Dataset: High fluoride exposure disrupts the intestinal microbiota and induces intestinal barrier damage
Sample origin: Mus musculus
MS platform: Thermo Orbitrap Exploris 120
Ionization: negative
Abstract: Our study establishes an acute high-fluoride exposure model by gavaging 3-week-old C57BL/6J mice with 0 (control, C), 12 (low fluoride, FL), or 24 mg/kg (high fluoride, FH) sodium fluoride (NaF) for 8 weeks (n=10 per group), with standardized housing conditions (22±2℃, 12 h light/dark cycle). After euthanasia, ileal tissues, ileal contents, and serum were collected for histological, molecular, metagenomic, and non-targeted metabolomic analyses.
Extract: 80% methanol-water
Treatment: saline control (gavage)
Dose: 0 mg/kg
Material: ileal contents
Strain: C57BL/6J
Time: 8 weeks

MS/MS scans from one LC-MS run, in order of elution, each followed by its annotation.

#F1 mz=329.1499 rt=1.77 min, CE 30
87.009 <18> (C3H3O3-); 127.871 <13>; 129.868 <10>; 147.045 <10> (C9H7O2-); 164.071 <100> (C9H10NO2-); 165.043 <8>; 264.867 <8>; 287.269 <8>
Annotation: Composition C18H21N2O4-; not identified further. (p = 0.97)

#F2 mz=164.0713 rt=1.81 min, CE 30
72.009 <25> (C2H2NO2-); 91.055 <3>; 103.055 <5> (C8H7-); 147.045 <87> (C9H7O2-); 164.071 <100> (C9H10NO2- precursor)
Annotation: [M-H]- of C9H11NO2: Phenylalanine, NC(Cc1ccccc1)C(=O)O, or an isomer much like it. Likely class: Carboxylic acids and derivatives. (p = 0.96).
Structure candidates for C9H11NO2 [M-H]-, most likely first: Phenylalanine, NC(Cc1ccccc1)C(=O)O, p=48% | other, p=52%

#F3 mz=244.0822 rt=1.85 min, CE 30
74.025 <100> (C2H4NO2-); 77.987 <3>; 116.035 <67> (C4H6NO3-); 125.061 <4>; 128.035 <4> (C5H6NO3-); 143.119 <4>; 164.035 <8> (C8H6NO3-); 169.099 <6>; 182.082 <6> (C9H12NO3-); 184.060 <4>; 200.094 <6>; 200.141 <11>; 244.084 <8> (C10H14NO6- precursor)
Annotation: Composition C10H14NO6-; not identified further. Likely class: Carboxylic acids and derivatives. (p = 1.00)

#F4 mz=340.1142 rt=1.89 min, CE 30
78.043 <3>; 91.010 <3>; 92.122 <3>; 114.056 <6> (C5H8NO2-); 127.051 <100> (C5H7N2O2-); 128.035 <4> (C5H6NO3-); 225.052 <23> (C9H9N2O5-); 230.267 <3>; 265.958 <6>; 272.780 <3>; 294.003 <4>
Annotation: Ion C14H18N3O7-, likely [M-H]- of C14H19N3O7; structure open. (p = 0.98).
Structure candidates for C14H19N3O7 [M-H]-, most likely first: O=C(O)CC(NC(=O)C1CCC(=O)N1)C(=O)N1CCCC1C(=O)O (in silico), p=23% | other, p=77%

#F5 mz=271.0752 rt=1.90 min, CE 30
79.957 <1>; 124.007 <1> (C2H6NO3S-); 180.021 <6>; 271.075 <100> (C11H15N2O4S- precursor)
Annotation: Ion C11H15N2O4S-, likely [M-H]- of C11H16N2O4S; structure open. Likely class: Carboxylic acids and derivatives. (p = 1.00).
Structure candidates for C11H16N2O4S [M-H]-, most likely first: NC(Cc1ccccc1)C(=O)NCCS(=O)(=O)O (in silico), p=23% | other, p=77%

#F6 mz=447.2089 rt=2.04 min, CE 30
77.997 <4>; 92.064 <3>; 113.036 <8> (C4H5N2O2-); 130.087 <100> (C6H12NO2-); 196.073 <10> (C8H10N3O3-); 204.070 <4>; 227.104 <13> (C10H15N2O4-); 327.167 <30> (C14H23N4O5-); 369.324 <4>; 447.213 <8> (C18H31N4O9- precursor)
Annotation: Ion C18H31N4O9-, likely [M-H]- of C18H32N4O9; structure open. (p = 0.99).
Structure candidates for C18H32N4O9 [M-H]-, most likely first: CC(=O)NC1C(NC(=O)CC(N)C(=O)NC(CC(C)C)C(=O)O)OC(CO)C(O)C1O (in silico), p=9% | CCC(C)C(NC(=O)C(N)CC(=O)NC1OC(CO)C(O)C(O)C1NC(C)=O)C(=O)O (in silico), p=4% | other, p=87%

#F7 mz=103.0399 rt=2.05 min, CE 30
44.027 <3>; 44.998 <5> (CHO2-); 56.943 <5>; 57.035 <15> (C3H5O-); 58.959 <38>; 59.014 <100> (C2H3O2-); 63.937 <4>; 73.029 <4>; 74.025 <10>; 103.040 <90> (C4H7O3- precursor)
Annotation: Composition C4H7O3-; not identified further. (p = 1.00)

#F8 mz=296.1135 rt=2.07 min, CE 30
72.009 <3>; 101.025 <13> (C4H5O3-); 147.044 <3>; 164.071 <100> (C9H10NO2-); 165.074 <3>
Annotation: Ion C14H18NO6-, likely [M-H]- of C14H19NO6; structure open. Likely class: Carboxylic acids and derivatives. (p = 0.98).
Structure candidates for C14H19NO6 [M-H]-, most likely first: O=C(O)C(Cc1ccccc1)NC1OC(CO)C(O)C1O, p=25% | O=C(O)C(Cc1ccccc1)NCC(=O)C(O)C(O)CO, p=15% | O=C(O)C(Cc1ccccc1)NCC1(O)OCC(O)C1O, p=9% | O=C(O)C(Cc1ccccc1)NC1OCC(O)C(O)C1O (in silico), p=4% | other, p=47%

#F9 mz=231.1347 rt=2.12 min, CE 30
59.999 <4>; 129.936 <8>; 130.087 <28> (C6H12NO2-); 141.936 <9>; 143.119 <11> (C7H15N2O-); 143.915 <8>; 143.952 <7>; 157.931 <10>; 164.072 <6> (C9H10NO2-); 175.942 <6>; 186.934 <9>; 186.971 <6>; 187.108 <100> (C8H15N2O3-); 187.943 <6>; 231.134 <21> (C10H19N2O4- precursor)
Annotation: Ion C10H19N2O4-, likely [M-H]- of C10H20N2O4; structure open. Likely class: Carboxylic acids and derivatives. (p = 1.00).
Structure candidates for C10H20N2O4 [M-H]-, most likely first: Threonylleucine, CC(C)CC(NC(=O)C(N)C(C)O)C(=O)O, p=24% | Thr-Ile, CCC(C)C(NC(=O)C(N)C(C)O)C(=O)O, p=13% | other, p=63%

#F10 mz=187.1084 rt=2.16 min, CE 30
61.988 <2>; 73.041 <14> (C2H5N2O-); 114.092 <2>; 125.097 <1>; 130.087 <41> (C6H12NO2-); 141.868 <25>; 143.119 <54> (C7H15N2O-); 159.878 <1>; 187.108 <100> (C8H15N2O3- precursor)
Annotation: Composition C8H15N2O3-; not identified further. (p = 1.00)

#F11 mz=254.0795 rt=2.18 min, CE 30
88.040 <44> (C3H6NO2-); 146.082 <16> (C6H12NO3- (*NC(=O)C(O)C(C)(C)CO)); 187.110 <8>; 218.103 <100> (C9H16NO5-)
Annotation: pantothenic acid, CC(C)(CO)C(O)C(=O)NCCC(=O)O; C9H17NO5, [M+Cl]-. No standard was run. (p = 0.96).
Structure candidates for C9H17NO5 [M+Cl]-, most likely first: pantothenic acid, CC(C)(CO)C(O)C(=O)NCCC(=O)O, p=96% | other, p=4%

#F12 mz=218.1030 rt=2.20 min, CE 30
71.014 <11> (C3H3O2-); 71.050 <3>; 88.040 <100> (C3H6NO2-); 146.082 <59> (C6H12NO3-); 218.103 <37> (C9H16NO5- precursor)
Annotation: Composition C9H16NO5-; not identified further. Likely class: Organooxygen compounds. (p = 1.00)

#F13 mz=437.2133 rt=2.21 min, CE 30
54.007 <5>; 87.930 <6>; 88.041 <30> (C3H6NO2-); 110.146 <5>; 218.103 <100> (C9H16NO5-); 270.005 <8>; 272.023 <16>; 391.286 <36>
Annotation: Composition C18H33N2O10-; not identified further. This ion alone may not settle the call. (p = 0.98)

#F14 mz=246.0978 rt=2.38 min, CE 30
74.025 <60> (C2H4NO2-); 109.066 <5> (C7H9O-); 116.035 <100> (C4H6NO3-); 127.076 <9> (C7H11O2-); 129.056 <7> (C6H9O3-); 153.056 <4>; 228.087 <20> (C10H14NO5-); 246.098 <30> (C10H16NO6- precursor)
Annotation: Ion C10H16NO6-, likely [M-H]- of C10H17NO6; structure open. Likely class: Carboxylic acids and derivatives. (p = 1.00).
Structure candidates for C10H17NO6 [M-H]-, most likely first: O=C(O)CCCCC(O)CC(=O)NCC(=O)O (in silico), p=21% | other, p=79%

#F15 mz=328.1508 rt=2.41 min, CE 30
96.009 <5> (C4H2NO2-); 109.017 <26> (C5H3NO2-•); 113.072 <67> (C5H9N2O-); 116.071 <33> (C5H10NO2-); 136.910 <11>; 137.912 <5>; 138.907 <16>; 152.071 <16> (C8H10NO2-); 167.082 <5> (C8H11N2O2-); 182.897 <7>; 196.061 <100> (C9H10NO4-); 210.089 <10> (C9H12N3O3-); 211.073 <30>; 266.152 <9>; 310.141 <40> (C14H20N3O5-)
Annotation: Composition C14H22N3O6-; not identified further. Likely class: Peptidomimetics. (p = 1.00)

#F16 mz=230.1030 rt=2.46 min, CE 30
62.016 <4>; 74.025 <100> (C2H4NO2-); 80.965 <9>; 116.035 <51> (C4H6NO3-); 187.108 <6>; 230.102 <38> (C10H16NO5- precursor)
Annotation: Ion C10H16NO5-, likely [M-H]- of C10H17NO5; structure open. (p = 0.91)

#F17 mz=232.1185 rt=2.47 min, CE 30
72.045 <5> (C3H6NO-); 74.025 <96> (C2H4NO2-); 116.035 <100> (C4H6NO3-); 141.936 <3>; 143.915 <2>; 144.959 <3>; 157.931 <2>; 175.941 <4>; 186.934 <3>; 214.108 <5> (C10H16NO4-); 232.118 <26> (C10H18NO5- precursor)
Annotation: Ion C10H18NO5-, likely [M-H]- of C10H19NO5; structure open. (p = 1.00).
Structure candidates for C10H19NO5 [M-H]-, most likely first: O=C(O)CNC(=O)CC(O)CCCCCO (in silico), p=5% | CC(O)CCCC(O)CC(=O)NCC(=O)O (in silico), p=4% | CCCCC(O)C(O)CC(=O)NCC(=O)O (in silico), p=3% | other, p=88%

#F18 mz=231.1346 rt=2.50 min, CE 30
74.025 <83> (C2H4NO2-); 116.035 <80> (C4H6NO3-); 129.936 <7>; 130.087 <28> (C6H12NO2-); 141.936 <7>; 142.944 <5>; 143.119 <9> (C7H15N2O-); 143.915 <4>; 143.952 <4>; 157.932 <9>; 175.941 <6>; 186.933 <6>; 187.109 <100> (C8H15N2O3-); 214.109 <5> (C10H16NO4-); 231.134 <15> (C10H19N2O4- precursor)
Annotation: Ion C10H19N2O4-, likely [M-H]- of C10H20N2O4; structure open. Likely class: Carboxylic acids and derivatives. (p = 1.00)
